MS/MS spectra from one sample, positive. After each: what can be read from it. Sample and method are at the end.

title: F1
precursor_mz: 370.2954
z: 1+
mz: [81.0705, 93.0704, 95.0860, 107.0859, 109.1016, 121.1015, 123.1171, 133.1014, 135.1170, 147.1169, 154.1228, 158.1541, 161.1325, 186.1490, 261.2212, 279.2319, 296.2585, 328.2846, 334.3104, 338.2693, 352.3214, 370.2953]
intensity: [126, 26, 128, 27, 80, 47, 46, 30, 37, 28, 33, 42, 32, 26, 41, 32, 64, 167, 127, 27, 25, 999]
annotation: ["C6H9+", "C7H9+", "C7H11+", "C8H11+", "C8H13+", "C9H13+", "C9H15+", "C10H13+", "C10H15+", "C11H15+", "C9H16NO+", "C9H20NO+", "C12H17+", "C10H20NO2+", "C18H29O+", "C18H31O2+ (loss of C3H9NO2)", "C18H34NO2+ (loss of C3H6O2)", "C19H38NO3+ (loss of C2H2O)", null, "C20H36NO3+ (loss of CH4O)", null, "C21H40NO4+ precursor"]
Assignment: The ion is C21H40NO4+. Estimated probability 0.98. RT 9.2 min.

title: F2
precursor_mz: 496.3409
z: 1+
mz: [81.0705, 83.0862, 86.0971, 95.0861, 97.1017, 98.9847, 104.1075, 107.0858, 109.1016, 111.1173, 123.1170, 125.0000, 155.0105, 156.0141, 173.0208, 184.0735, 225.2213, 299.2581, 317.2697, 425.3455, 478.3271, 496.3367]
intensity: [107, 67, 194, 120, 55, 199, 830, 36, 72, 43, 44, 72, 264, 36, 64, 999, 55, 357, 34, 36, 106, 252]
annotation: ["C6H9+", "C6H11+", "C5H12N+", "C7H11+", "C7H13+", "H4O4P+", "C5H14NO+", null, "C8H13+", "C8H15+", "C9H15+", "C2H6O4P+", "C3H8O5P+", null, "C3H10O6P+", "C5H15NO4P+", "C15H29O+", "C18H35O3+", null, null, null, "C24H51NO7P+ precursor"]
Assignment: [M+H]+ of LPC 16:0, C24H50NO7P (rule-based lipid annotation). RT 9.2 min.

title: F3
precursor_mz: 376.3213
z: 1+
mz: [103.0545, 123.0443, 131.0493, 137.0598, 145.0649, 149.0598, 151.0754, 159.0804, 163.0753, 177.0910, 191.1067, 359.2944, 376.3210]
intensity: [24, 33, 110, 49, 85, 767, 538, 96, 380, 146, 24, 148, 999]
annotation: [null, "C7H7O2+", "C9H7O+", "C8H9O2+", "C10H9O+", "C9H9O2+", "C9H11O2+", "C11H11O+", "C10H11O2+", "C11H13O2+", null, "C24H39O2+ (loss of NH3)", "C24H42NO2+ precursor"]
Assignment: The ion is C24H42NO2+. Likely class: Carboxylic acids and derivatives. Estimated probability 1.00. RT 9.2 min.

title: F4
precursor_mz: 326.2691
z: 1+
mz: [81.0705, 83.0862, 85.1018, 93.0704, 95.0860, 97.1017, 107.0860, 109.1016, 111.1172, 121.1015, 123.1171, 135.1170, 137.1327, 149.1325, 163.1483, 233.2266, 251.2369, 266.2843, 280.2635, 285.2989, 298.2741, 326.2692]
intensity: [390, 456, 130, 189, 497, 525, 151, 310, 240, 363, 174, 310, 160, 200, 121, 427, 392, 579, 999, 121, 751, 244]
annotation: ["C6H9+", "C6H11+", "C6H13+", "C7H9+", "C7H11+", "C7H13+", "C8H11+", "C8H13+", "C8H15+", "C9H13+", "C9H15+", "C10H15+", "C10H17+", "C11H17+", "C12H19+", "C17H29+ (loss of C2H7NO3)", "C17H31O+ (loss of C2H5NO2)", null, "C18H34NO+ (loss of CH2O2)", null, "C18H36NO2+ (loss of CO)", "C19H36NO3+ precursor"]
Assignment: The ion is C19H36NO3+. Likely class: Carboxylic acids and derivatives. Estimated probability 1.00. RT 9.3 min.

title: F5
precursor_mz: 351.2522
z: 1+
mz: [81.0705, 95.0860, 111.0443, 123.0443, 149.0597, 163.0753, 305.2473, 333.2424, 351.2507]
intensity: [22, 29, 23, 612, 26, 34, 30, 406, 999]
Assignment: No annotation. RT 9.3 min.

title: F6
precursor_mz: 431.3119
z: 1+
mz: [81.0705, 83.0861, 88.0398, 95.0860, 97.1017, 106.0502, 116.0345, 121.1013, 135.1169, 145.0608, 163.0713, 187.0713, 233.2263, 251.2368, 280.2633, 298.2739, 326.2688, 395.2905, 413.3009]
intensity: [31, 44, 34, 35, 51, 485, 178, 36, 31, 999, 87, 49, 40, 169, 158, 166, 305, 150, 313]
annotation: [null, "C6H11+", null, null, "C7H13+", "C3H8NO3+", "C4H6NO3+", null, null, "C5H9N2O3+", "C5H11N2O4+", "C7H11N2O4+", null, "C17H31O+", "C18H34NO+", "C18H36NO2+", "C19H36NO3+", "C22H39N2O4+ (loss of 2 H2O)", "C22H41N2O5+ (loss of H2O)"]
Assignment: Ion C22H43N2O6+, likely [M+H]+ of C22H42N2O6; structure open. Likely class: Carboxylic acids and derivatives. Estimated probability 0.99. RT 9.3 min.
Ranked candidates for C22H42N2O6 [M+H]+: N-3-hydroxy-13-methyl-hexadecanoyl glycyl-serine, CC(C)CCCCCCCCCCCC(O)CC(=O)NCC(=O)NC(CO)C(=O)O (30%) | CCCCCCCCCCCCCCC(O)CC(=O)NCC(=O)NC(CO)C(=O)O (in silico) (3%) | CCCC(C)CCCCCCCCCC(O)CC(=O)NCC(=O)NC(CO)C(=O)O (3%) | something else (64%)

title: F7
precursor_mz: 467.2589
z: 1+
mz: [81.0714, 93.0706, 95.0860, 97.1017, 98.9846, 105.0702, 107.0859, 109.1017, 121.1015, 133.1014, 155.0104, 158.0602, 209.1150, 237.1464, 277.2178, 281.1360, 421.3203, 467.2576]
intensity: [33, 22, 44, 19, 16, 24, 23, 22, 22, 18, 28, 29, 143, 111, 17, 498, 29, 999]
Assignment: Not annotated. RT 9.3 min.

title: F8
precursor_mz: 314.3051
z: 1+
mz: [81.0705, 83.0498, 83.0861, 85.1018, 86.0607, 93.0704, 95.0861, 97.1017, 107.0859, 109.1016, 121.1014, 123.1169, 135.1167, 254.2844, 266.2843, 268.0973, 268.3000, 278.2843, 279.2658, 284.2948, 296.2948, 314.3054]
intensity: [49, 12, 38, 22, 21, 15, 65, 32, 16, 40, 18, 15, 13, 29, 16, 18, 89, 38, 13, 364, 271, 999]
annotation: ["C6H9+", null, "C6H11+", "C6H13+", "C4H8NO+", "C7H9+", "C7H11+", "C7H13+", "C8H11+", "C8H13+", "C9H13+", "C9H15+", null, "C17H36N+ (loss of C2H4O2)", "C18H36N+ (loss of CH4O2)", null, "C18H38N+ (loss of CH2O2)", "C19H36N+ (loss of 2 H2O)", null, "C18H38NO+ (loss of CH2O)", "C19H38NO+ (loss of H2O)", "C19H40NO2+ precursor"]
Assignment: The ion is C19H40NO2+. Estimated probability 1.00. RT 9.4 min.
Ranked candidates for C19H39NO2 [M+H]+: 2-amino-1-hydroxynonadecan-3-one, CCCCCCCCCCCCCCCCC(=O)C(N)CO (21%) | something else (79%)

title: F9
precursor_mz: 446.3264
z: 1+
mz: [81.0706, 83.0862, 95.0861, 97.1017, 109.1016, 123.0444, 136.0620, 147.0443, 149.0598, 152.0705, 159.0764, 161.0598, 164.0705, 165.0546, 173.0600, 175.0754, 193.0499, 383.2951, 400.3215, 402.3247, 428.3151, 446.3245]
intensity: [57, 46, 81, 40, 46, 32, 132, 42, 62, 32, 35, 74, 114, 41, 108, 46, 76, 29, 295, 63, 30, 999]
annotation: ["C6H9+", "C6H11+", "C7H11+", "C7H13+", "C8H13+", "C7H7O2+", null, "C9H7O2+", "C9H9O2+", "C8H10NO2+", null, "C10H9O2+", "C9H10NO2+", "C9H9O3+", "C11H9O2+", "C11H11O2+", "C10H9O4+", "C26H39O2+ (loss of CH5NO2)", "C26H42NO2+ (loss of CH2O2)", null, "C27H42NO3+ (loss of H2O)", "C27H44NO4+ precursor"]
Assignment: The ion is C27H44NO4+. Estimated probability 0.99. RT 9.4 min.

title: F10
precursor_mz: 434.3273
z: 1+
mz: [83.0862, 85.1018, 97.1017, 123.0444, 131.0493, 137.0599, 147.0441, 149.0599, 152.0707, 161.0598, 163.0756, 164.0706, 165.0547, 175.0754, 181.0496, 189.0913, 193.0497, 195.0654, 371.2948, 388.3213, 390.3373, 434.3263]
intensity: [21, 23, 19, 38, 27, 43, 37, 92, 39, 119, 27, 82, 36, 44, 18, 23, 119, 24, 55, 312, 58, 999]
annotation: ["C6H11+", "C6H13+", "C7H13+", "C7H7O2+", "C9H7O+", "C8H9O2+", "C9H7O2+", "C9H9O2+", "C8H10NO2+", "C10H9O2+", "C10H11O2+", "C9H10NO2+", "C9H9O3+", "C11H11O2+", "C9H9O4+", "C12H13O2+", "C10H9O4+", "C10H11O4+", "C25H39O2+ (loss of CH5NO2)", "C25H42NO2+ (loss of CH2O2)", "C25H44NO2+ (loss of CO2)", "C26H44NO4+ precursor"]
Assignment: The ion is C26H44NO4+. Estimated probability 0.98. RT 9.4 min.

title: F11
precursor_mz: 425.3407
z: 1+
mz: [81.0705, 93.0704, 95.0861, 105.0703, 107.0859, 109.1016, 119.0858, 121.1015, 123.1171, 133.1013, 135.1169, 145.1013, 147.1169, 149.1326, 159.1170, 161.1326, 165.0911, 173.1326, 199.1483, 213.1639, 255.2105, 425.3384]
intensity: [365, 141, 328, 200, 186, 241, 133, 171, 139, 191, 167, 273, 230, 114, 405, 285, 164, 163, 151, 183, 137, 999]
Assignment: Unassigned. RT 9.4 min.

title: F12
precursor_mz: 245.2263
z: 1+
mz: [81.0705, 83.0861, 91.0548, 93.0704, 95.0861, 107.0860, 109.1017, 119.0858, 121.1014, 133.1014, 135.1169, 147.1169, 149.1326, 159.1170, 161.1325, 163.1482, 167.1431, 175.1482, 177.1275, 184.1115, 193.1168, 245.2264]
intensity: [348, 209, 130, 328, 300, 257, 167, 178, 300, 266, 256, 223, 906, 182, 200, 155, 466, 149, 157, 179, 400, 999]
annotation: ["C6H9+", "C6H11+", "C7H7+", "C7H9+", "C7H11+", "C8H11+", "C8H13+", "C9H11+", "C9H13+", "C10H13+", "C10H15+", "C11H15+ (loss of C7H14)", "C11H17+ (loss of C7H12)", "C12H15+ (loss of C6H14)", "C12H17+ (loss of C6H12)", "C12H19+ (loss of C6H10)", null, "C13H19+ (loss of C5H10)", null, null, null, "C18H29+ precursor"]
Assignment: The ion is C18H29+. Estimated probability 1.00. RT 9.4 min.
Ranked candidates for C18H30O [M+H-H2O]+: octadeca-7,9,12,15-tetraen-6-ol, CCC=CCC=CCC=CC=CC(O)CCCCC (21%) | octadeca-3,6,10,12-tetraen-9-ol, CCC=CCC=CCC(O)C=CC=CCCCCC (17%) | octadeca-4,6,9,12-tetraen-3-ol, CCCCCC=CCC=CCC=CC=CC(O)CC (6%) | octadeca-3,5,9,12-tetraen-7-ol, CCC=CC=CC(O)CC=CCC=CCCCCC (4%) | something else (52%)

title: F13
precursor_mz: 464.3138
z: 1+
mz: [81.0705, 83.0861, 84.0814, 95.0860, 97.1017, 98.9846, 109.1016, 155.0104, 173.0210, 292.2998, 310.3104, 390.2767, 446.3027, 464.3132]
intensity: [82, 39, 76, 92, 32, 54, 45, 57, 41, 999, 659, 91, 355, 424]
annotation: ["C6H9+", null, "C5H10N+", "C7H11+", null, "H4O4P+", "C8H13+", "C3H8O5P+", "C3H10O6P+", "C20H38N+", "C20H40NO+", "C20H41NO4P+ (loss of C3H6O2)", "C23H45NO5P+ (loss of H2O)", "C23H47NO6P+ precursor"]
Assignment: Ion C23H47NO6P+, likely [M+H]+ of C23H46NO6P; structure open. Estimated probability 0.96. RT 9.4 min.
Ranked candidates for C23H46NO6P [M+H]+: CCCCCC=CCC=CCCCCCCCCNCCOP(=O)(O)OCC(O)CO (in silico) (13%) | something else (87%)

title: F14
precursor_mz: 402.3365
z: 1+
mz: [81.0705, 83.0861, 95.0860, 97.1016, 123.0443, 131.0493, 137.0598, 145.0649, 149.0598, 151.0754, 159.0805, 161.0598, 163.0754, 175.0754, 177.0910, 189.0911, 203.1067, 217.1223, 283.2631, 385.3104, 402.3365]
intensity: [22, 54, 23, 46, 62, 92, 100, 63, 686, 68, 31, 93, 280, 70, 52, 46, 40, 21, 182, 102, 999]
annotation: [null, "C6H11+", null, "C7H13+", "C7H7O2+", "C9H7O+", "C8H9O2+", "C10H9O+", "C9H9O2+", "C9H11O2+", "C11H11O+", "C10H9O2+", "C10H11O2+", "C11H11O2+", "C11H13O2+", "C12H13O2+", "C13H15O2+", null, "C18H35O2+", "C26H41O2+ (loss of NH3)", "C26H44NO2+ precursor"]
Assignment: The ion is C26H44NO2+. Estimated probability 0.99. RT 9.4 min.

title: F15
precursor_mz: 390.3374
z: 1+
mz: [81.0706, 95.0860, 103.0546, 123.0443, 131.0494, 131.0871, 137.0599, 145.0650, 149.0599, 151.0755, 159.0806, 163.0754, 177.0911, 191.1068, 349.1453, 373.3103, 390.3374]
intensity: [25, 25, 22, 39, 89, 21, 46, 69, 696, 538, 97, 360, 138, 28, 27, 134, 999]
annotation: [null, null, null, "C7H7O2+", "C9H7O+", null, "C8H9O2+", "C10H9O+", "C9H9O2+", "C9H11O2+", "C11H11O+", "C10H11O2+", "C11H13O2+", null, null, "C25H41O2+ (loss of NH3)", "C25H44NO2+ precursor"]
Assignment: The ion is C25H44NO2+. Likely class: Carboxylic acids and derivatives. Estimated probability 1.00. RT 9.5 min.

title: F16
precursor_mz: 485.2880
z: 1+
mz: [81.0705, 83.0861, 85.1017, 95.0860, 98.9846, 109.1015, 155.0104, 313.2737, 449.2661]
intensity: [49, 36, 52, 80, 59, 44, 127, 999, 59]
annotation: [null, null, null, null, null, "C8H13+", "C3H8O5P+", "C19H37O3+", "C22H42O7P+ (loss of 2 H2O)"]
Assignment: Tentative: LPG 16:0 (C22H45O9P, [M+H]+). Belongs to lysophosphatidylglycerol. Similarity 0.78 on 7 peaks. RT 9.5 min.

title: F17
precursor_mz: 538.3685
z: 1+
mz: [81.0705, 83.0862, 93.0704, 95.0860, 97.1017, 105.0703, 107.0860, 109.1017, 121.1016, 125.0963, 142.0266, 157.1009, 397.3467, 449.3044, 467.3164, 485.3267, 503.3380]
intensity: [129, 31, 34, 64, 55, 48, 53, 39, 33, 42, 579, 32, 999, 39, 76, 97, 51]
annotation: ["C6H9+", null, null, "C7H11+", "C7H13+", "C8H9+", "C8H11+", null, null, "C8H13O+", "C2H9NO4P+", null, "C28H45O+", null, null, null, null]
Assignment: Formula only (level 4): C30H52NO5P, [M+H]+. RT 9.6 min.

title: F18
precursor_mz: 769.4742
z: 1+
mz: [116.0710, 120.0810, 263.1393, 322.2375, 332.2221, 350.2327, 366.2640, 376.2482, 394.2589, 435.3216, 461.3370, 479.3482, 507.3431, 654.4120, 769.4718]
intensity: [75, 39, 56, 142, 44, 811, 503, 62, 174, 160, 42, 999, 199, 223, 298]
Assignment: Not annotated. RT 9.6 min.

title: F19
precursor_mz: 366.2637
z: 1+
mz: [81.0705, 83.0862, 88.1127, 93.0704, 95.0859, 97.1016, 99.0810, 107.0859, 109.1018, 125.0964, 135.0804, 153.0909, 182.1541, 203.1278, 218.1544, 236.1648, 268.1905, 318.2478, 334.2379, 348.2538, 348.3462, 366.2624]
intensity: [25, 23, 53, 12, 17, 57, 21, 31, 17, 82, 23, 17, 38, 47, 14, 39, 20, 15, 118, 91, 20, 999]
annotation: ["C6H9+", "C6H11+", "C5H14N+", "C7H9+", "C7H11+", "C7H13+", "C6H11O+", "C8H11+", "C8H13+", "C8H13O+", "C9H11O+", "C9H13O2+", "C11H20NO+", "C10H19O4+", "C14H20NO+", "C14H22NO2+", "C15H26NO3+ (loss of C6H10O)", null, "C20H32NO3+ (loss of CH4O)", "C21H34NO3+ (loss of H2O)", null, "C21H36NO4+ precursor"]
Assignment: The ion is C21H36NO4+. Estimated probability 0.98. RT 9.6 min.

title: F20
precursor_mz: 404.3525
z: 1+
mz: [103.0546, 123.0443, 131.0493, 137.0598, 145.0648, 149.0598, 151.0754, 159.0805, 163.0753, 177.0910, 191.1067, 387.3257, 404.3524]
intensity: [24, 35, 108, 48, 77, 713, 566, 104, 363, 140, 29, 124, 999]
annotation: [null, "C7H7O2+", "C9H7O+", "C8H9O2+", "C10H9O+", "C9H9O2+", "C9H11O2+", "C11H11O+", "C10H11O2+", "C11H13O2+", "C12H15O2+", "C26H43O2+ (loss of NH3)", "C26H46NO2+ precursor"]
Assignment: The ion is C26H46NO2+. Likely class: Carboxylic acids and derivatives. Estimated probability 1.00. RT 9.7 min.

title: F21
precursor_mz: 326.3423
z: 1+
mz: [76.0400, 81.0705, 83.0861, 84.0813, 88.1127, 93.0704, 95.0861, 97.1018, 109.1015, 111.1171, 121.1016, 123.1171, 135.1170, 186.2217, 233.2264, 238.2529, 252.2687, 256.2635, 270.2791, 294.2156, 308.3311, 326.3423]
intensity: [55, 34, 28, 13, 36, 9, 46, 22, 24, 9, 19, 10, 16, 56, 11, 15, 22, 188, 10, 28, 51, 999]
annotation: [null, "C6H9+", "C6H11+", "C5H10N+", "C5H14N+", "C7H9+", "C7H11+", "C7H13+", "C8H13+", "C8H15+", "C9H13+", "C9H15+", "C10H15+", "C12H28N+", null, "C16H32N+ (loss of C5H12O)", "C17H34N+ (loss of C4H10O)", "C16H34NO+ (loss of C5H10)", "C17H36NO+ (loss of C4H8)", null, "C21H42N+ (loss of H2O)", "C21H44NO+ precursor"]
Assignment: Ion C21H44NO+, likely [M+H]+ of C21H43NO; structure open. Estimated probability 0.84. RT 9.7 min.

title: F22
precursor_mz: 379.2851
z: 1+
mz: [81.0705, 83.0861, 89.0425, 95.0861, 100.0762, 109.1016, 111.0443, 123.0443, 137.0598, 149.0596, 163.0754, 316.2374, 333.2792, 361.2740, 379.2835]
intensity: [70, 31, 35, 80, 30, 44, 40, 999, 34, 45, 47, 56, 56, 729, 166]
annotation: ["C6H9+", null, null, "C7H11+", null, "C8H13+", "C6H7O2+", "C7H7O2+", null, "C9H9O2+", "C10H11O2+", null, "C22H37O2+ (loss of CH2O2)", "C23H37O3+ (loss of H2O)", "C23H39O4+ precursor"]
Assignment: The ion is C23H39O4+. Estimated probability 1.00. RT 9.7 min.

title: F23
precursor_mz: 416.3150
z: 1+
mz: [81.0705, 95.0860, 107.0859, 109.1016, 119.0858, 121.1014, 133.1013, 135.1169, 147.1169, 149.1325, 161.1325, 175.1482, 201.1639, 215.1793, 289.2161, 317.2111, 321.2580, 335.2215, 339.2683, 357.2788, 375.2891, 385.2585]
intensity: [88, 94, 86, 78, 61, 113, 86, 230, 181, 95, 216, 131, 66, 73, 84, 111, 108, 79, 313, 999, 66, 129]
annotation: ["C6H9+", "C7H11+", "C8H11+", "C8H13+", "C9H11+", "C9H13+", "C10H13+", "C10H15+", "C11H15+", "C11H17+", "C12H17+", "C13H19+", "C15H21+", "C16H23+", "C19H29O2+", "C20H29O3+ (loss of C6H13N)", "C24H33+ (loss of C2H9NO3)", null, "C24H35O+ (loss of C2H7NO2)", "C24H37O2+ (loss of C2H5NO)", "C24H39O3+ (loss of C2H3N)", null]
Assignment: The ion is C26H42NO3+. Likely class: Steroids and steroid derivatives. Estimated probability 0.96. RT 9.7 min.

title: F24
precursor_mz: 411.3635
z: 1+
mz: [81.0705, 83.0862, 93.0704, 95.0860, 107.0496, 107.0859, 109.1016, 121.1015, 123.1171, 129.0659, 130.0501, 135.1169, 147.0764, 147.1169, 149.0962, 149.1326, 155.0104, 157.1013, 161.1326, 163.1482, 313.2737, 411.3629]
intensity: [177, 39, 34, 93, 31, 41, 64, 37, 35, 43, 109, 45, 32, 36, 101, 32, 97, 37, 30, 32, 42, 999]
annotation: ["C6H9+", "C6H11+", "C7H9+", "C7H11+", "C7H7O+", "C8H11+", "C8H13+", "C9H13+", "C9H15+", null, null, "C10H15+", null, "C11H15+", "C10H13O+", "C11H17+", null, "C12H13+", "C12H17+", "C12H19+", null, "C29H47O+ precursor"]
Assignment: The ion is C29H47O+. Estimated probability 0.99. RT 9.8 min.

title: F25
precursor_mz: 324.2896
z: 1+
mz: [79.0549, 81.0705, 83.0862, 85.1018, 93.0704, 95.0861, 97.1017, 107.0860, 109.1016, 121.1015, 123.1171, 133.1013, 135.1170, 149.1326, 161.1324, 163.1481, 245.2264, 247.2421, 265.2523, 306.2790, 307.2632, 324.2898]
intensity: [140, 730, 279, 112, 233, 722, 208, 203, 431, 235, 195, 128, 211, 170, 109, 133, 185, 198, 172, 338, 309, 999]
annotation: ["C6H7+", "C6H9+", "C6H11+", "C6H13+", "C7H9+", "C7H11+", "C7H13+", "C8H11+", "C8H13+", "C9H13+", "C9H15+", "C10H13+", "C10H15+", "C11H17+", "C12H17+", "C12H19+", "C18H29+ (loss of C2H9NO2)", "C18H31+ (loss of C2H7NO2)", "C18H33O+ (loss of C2H5NO)", "C20H36NO+ (loss of H2O)", "C20H35O2+ (loss of NH3)", "C20H38NO2+ precursor"]
Assignment: The ion is C20H38NO2+. Estimated probability 0.99. RT 9.8 min.

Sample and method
Instrument: Q Exactive
Preparation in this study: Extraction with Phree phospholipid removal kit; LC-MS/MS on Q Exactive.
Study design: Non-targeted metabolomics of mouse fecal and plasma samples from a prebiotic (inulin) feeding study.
Sample: run type: pooled QC
Title: Plasma and Fecal Samples
